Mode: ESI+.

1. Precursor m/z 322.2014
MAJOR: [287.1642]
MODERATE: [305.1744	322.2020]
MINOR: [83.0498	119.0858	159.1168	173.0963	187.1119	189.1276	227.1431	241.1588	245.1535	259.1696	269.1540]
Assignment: Fragments: 287.1642 C18H23O3+, 119.0858 C9H11+. Likely formula C18H24O4 ([M+NH4]+, ion C18H28NO4+). Estimated probability 0.98. Elutes at 8.4 min.
Structure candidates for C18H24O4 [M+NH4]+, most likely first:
  CC1=CC(=O)C(C)(CCC(=O)O)C2C3CC4CC12CC4(C)O3 (0.14)
  CC(C=CC1(O)C(C)=C(C2CC2)C(=O)CC1(C)C)=CC(=O)O (0.13)
  C=CCC1=C(C)C(O)(C=CC(C)=CC(=O)O)C(C)(C)CC1=O (0.06)
  CC12CCC34CC3(CC(=O)O)C(=O)CCC4C1(C)CCC2=O (0.06)
  other (0.61)

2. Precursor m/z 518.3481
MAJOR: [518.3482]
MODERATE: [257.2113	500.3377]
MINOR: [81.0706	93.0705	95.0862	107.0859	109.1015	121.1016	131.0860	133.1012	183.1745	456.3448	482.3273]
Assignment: Assigned ions: 500.3377 C30H46NO5+, 257.2113 C15H29O3+. The ion is C30H48NO6+. Estimated probability 1.00. Elutes at 8.7 min.

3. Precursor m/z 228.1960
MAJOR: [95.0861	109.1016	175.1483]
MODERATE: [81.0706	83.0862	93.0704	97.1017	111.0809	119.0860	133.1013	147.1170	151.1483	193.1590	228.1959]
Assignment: The ion is C13H26NO2+. Class: Fatty Acyls. Estimated probability 1.00. Elutes at 8.3 min.

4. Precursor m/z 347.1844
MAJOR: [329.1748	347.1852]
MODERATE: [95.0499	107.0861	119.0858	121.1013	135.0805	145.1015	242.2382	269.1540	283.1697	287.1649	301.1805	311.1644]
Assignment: Fragments: 329.1748 C20H25O4+, 283.1697 C19H23O2+. The ion is C20H27O5+. Estimated probability 0.95. Elutes at 8.6 min.

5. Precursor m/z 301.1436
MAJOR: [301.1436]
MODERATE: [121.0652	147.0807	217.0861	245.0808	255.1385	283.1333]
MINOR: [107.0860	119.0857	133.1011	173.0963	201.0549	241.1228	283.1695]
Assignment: Main product ions: 283.1333 C18H19O3+, 217.0861 C13H13O3+. The ion is C18H21O4+. Estimated probability 0.99. Elutes at 8.3 min.

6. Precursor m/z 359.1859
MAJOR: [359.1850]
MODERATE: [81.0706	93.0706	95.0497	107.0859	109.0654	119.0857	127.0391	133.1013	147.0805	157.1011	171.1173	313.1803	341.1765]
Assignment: The ion is C21H27O5+. Estimated probability 1.00. Elutes at 8.6 min.

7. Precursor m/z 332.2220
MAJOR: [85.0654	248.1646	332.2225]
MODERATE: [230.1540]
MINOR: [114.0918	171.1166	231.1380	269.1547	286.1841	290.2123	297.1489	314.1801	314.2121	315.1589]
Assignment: The ion is C20H30NO3+. Estimated probability 1.00. Elutes at 8.3 min.

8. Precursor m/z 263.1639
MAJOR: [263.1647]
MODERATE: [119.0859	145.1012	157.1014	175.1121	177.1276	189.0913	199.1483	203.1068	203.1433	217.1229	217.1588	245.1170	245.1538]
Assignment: Fragments: 245.1538 C16H21O2+, 217.1588 C15H21O+, 203.1433 C14H19O+, 203.1068 C13H15O2+, 177.1276 C12H17O+, 157.1014 C12H13+. The ion is C16H23O3+. Estimated probability 1.00. Elutes at 8.6 min.
Structure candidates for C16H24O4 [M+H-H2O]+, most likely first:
  CC1CCCC=CC2CC(O)CC2C(O)C=CC(=O)O1 (0.45)
  other (0.55)

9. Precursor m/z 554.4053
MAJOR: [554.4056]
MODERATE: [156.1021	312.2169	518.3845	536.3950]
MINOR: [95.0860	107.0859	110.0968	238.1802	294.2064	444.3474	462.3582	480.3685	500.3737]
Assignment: Fragments: 536.3950 C31H54NO6+, 518.3845 C31H52NO5+. Likely formula C31H55NO7 ([M+H]+, ion C31H56NO7+). Estimated probability 0.89. Elutes at 8.4 min.

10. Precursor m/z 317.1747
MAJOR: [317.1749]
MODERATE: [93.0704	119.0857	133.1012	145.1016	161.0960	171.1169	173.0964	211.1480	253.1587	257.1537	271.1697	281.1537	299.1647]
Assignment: Peaks explained: 299.1647 C19H23O3+, 271.1697 C18H23O2+. The ion is C19H25O4+. Estimated probability 1.00. Elutes at 8.4 min.

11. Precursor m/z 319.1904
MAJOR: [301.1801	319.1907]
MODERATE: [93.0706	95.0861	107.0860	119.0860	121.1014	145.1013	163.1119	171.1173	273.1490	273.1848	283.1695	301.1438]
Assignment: Fragment formulas: 301.1801 C19H25O3+, 163.1119 C11H15O+. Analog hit: parthenolide | C=C1C(=O)OC2C1CCC(C)=CCCC1(C)OC21 | [M+H]+ | delta +70.0419 | +C4H6O. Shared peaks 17, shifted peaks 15. Likely C19H26O4, observed as [M+H]+. The scaffold is a hypothesis. Elutes at 8.4 min.

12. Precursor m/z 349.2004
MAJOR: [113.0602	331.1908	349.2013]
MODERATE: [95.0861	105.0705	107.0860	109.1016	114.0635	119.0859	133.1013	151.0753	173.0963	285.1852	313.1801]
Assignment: Fragments: 331.1908 C20H27O4+, 313.1801 C20H25O3+, 113.0602 C6H9O2+. The ion is C20H29O5+. Estimated probability 1.00. Elutes at 8.6 min.

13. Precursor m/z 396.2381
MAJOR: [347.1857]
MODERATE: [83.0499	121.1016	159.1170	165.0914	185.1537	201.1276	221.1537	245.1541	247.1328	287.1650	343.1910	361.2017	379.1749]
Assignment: Likely formula C21H30O6 ([M+NH4]+, ion C21H34NO6+). Estimated probability 0.96. Elutes at 8.6 min.

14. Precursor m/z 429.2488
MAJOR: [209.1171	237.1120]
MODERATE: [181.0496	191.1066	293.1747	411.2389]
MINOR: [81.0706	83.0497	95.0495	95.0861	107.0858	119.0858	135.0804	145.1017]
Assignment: Fragments: 411.2389 C22H35O7+, 237.1120 C13H17O4+, 209.1171 C12H17O3+, 191.1066 C12H15O2+, 181.0496 C9H9O4+, 83.0497 C5H7O+. Likely formula C22H36O8 ([M+H]+, ion C22H37O8+). Estimated probability 0.92. Elutes at 8.2 min.

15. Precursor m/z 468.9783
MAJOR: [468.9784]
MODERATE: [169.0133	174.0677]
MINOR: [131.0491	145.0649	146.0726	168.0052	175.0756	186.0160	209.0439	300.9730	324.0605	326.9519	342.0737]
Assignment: Unknown. Elutes at 8.2 min.

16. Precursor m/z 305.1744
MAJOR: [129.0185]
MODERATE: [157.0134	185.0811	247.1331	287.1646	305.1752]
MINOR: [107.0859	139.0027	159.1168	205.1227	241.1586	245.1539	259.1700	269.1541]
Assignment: Assigned ions: 287.1646 C18H23O3+, 259.1700 C17H23O2+, 247.1331 C15H19O3+, 245.1539 C16H21O2+, 185.0811 C9H13O4+, 129.0185 C5H5O4+. The ion is C18H25O4+. Estimated probability 1.00. Elutes at 8.5 min.

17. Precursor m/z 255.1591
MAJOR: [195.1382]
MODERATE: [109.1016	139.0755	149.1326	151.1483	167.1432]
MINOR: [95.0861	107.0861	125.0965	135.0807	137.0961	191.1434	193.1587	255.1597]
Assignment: Main product ions: 195.1382 C12H19O2+, 109.1016 C8H13+. The ion is C14H23O4+. Estimated probability 0.99. Elutes at 8.4 min.

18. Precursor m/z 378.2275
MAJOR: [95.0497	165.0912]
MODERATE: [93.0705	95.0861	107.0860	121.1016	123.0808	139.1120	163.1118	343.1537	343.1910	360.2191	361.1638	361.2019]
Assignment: The ion is C21H32NO5+. Estimated probability 0.97. Elutes at 8.2 min.

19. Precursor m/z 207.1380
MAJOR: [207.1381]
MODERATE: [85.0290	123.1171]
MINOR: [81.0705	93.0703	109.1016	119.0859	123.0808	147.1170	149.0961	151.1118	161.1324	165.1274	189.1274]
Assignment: Fragment formulas: 189.1274 C13H17O+, 165.1274 C11H17O+, 151.1118 C10H15O+, 123.1171 C9H15+, 109.1016 C8H13+, 85.0290 C4H5O2+. The ion is C13H19O2+. Estimated probability 0.99. Elutes at 8.4 min.

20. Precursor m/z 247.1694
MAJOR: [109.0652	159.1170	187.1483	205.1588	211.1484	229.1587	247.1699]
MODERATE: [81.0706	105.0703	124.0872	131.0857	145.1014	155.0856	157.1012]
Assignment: Main product ions: 229.1587 C16H21O+, 211.1484 C16H19+, 205.1588 C14H21O+, 187.1483 C14H19+, 159.1170 C12H15+, 109.0652 C7H9O+. The ion is C16H23O2+. Estimated probability 1.00. Elutes at 8.6 min.

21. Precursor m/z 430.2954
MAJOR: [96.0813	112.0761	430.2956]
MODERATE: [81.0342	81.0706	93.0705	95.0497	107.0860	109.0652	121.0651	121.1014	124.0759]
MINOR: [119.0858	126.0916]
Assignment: Peaks explained: 112.0761 C6H10NO+, 96.0813 C6H10N+, 95.0497 C6H7O+. The ion is C26H40NO4+. Estimated probability 1.00. Elutes at 8.2 min.

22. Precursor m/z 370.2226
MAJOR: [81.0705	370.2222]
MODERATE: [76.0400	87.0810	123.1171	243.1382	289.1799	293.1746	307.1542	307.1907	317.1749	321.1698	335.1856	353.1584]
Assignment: Main product ions: 123.1171 C9H15+, 81.0705 C6H9+. The ion is C19H32NO6+. Estimated probability 0.99. Elutes at 8.2 min.

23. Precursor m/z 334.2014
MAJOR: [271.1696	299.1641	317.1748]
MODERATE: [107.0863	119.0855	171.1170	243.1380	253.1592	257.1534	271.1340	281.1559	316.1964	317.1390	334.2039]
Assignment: Fragment formulas: 317.1748 C19H25O4+, 299.1641 C19H23O3+, 271.1696 C18H23O2+, 253.1592 C18H21O+, 243.1380 C16H19O2+, 171.1170 C13H15+. Likely formula C19H24O4 ([M+NH4]+, ion C19H28NO4+). Estimated probability 0.96. Elutes at 8.7 min.

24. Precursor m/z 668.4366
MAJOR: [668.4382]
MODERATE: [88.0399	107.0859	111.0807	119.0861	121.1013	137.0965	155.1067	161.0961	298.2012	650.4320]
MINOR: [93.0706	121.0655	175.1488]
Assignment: Main product ions: 298.2012 C16H28NO4+, 155.1067 C9H15O2+, 88.0399 C3H6NO2+. The ion is C36H62NO10+. Estimated probability 0.97. Elutes at 8.1 min.

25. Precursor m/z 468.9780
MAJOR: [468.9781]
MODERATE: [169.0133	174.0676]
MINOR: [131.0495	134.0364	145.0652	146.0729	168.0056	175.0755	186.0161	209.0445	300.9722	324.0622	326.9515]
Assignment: No confident match or formula. Elutes at 8.4 min.

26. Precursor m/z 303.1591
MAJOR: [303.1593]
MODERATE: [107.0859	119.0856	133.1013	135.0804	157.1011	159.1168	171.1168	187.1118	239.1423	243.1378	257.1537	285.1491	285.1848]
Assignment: Peaks explained: 285.1491 C18H21O3+, 257.1537 C17H21O2+, 171.1168 C13H15+, 159.1168 C12H15+, 157.1011 C12H13+, 107.0859 C8H11+. The ion is C18H23O4+. Estimated probability 1.00. Elutes at 8.4 min.

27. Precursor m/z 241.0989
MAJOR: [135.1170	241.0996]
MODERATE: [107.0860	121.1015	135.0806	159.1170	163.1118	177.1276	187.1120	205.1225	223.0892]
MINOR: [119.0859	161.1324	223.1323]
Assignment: Fragment formulas: 205.1225 C13H17O2+, 163.1118 C11H15O+, 159.1170 C12H15+, 135.1170 C10H15+, 135.0806 C9H11O+, 121.1015 C9H13+. The ion is C13H18ClO2+. Estimated probability 0.99. Elutes at 8.1 min.

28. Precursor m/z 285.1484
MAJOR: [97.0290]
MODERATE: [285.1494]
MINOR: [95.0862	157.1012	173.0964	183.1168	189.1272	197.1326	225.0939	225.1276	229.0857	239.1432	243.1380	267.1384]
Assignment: Fragments: 225.1276 C16H17O+, 97.0290 C5H5O2+. The ion is C18H21O3+. Estimated probability 0.99. Elutes at 8.5 min.

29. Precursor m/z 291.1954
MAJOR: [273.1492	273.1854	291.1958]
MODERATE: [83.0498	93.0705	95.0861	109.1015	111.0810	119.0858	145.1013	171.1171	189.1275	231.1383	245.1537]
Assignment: Fragment formulas: 273.1854 C18H25O2+, 245.1537 C16H21O2+, 231.1383 C15H19O2+, 109.1015 C8H13+, 95.0861 C7H11+, 83.0498 C5H7O+. The ion is C18H27O3+. Estimated probability 1.00. Elutes at 8.5 min.

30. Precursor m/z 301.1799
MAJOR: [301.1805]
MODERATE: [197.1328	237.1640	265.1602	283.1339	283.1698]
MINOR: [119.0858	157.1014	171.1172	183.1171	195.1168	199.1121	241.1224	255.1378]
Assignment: Main product ions: 283.1698 C19H23O2+, 237.1640 C18H21+. The ion is C19H25O3+. Estimated probability 1.00. Elutes at 8.5 min.

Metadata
Source given for the study: environmental samples
Acquired on: Q Exactive
Preparation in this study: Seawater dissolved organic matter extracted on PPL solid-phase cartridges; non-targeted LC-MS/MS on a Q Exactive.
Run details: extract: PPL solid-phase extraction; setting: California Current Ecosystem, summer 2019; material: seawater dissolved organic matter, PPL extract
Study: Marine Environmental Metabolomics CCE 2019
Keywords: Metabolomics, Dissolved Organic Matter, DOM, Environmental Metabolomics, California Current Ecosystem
